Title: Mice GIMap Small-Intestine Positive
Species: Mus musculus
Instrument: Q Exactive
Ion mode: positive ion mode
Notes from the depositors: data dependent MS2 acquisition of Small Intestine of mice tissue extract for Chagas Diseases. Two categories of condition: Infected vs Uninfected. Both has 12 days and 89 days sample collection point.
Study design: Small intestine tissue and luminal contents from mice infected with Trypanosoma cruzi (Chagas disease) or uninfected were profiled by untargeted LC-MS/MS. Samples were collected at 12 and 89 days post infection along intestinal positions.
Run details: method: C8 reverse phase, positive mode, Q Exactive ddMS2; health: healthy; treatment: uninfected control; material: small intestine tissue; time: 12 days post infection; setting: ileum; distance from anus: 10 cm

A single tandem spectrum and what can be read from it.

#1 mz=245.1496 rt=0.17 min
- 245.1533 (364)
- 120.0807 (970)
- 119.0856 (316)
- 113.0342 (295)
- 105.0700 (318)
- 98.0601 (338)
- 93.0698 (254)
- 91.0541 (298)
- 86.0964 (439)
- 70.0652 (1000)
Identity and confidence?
Ion formula C11H21N2O4+; adduct and structure open. (p = 0.94).
Peak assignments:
- 120.0807 C8H10N+
- 119.0856 C9H11+
- 113.0342 C4H5N2O2+
- 105.0700 C8H9+
- 98.0601 C5H8NO+
- 93.0698 C7H9+
- 91.0541 C7H7+
- 86.0964 C5H12N+
- 70.0652 C4H8N+
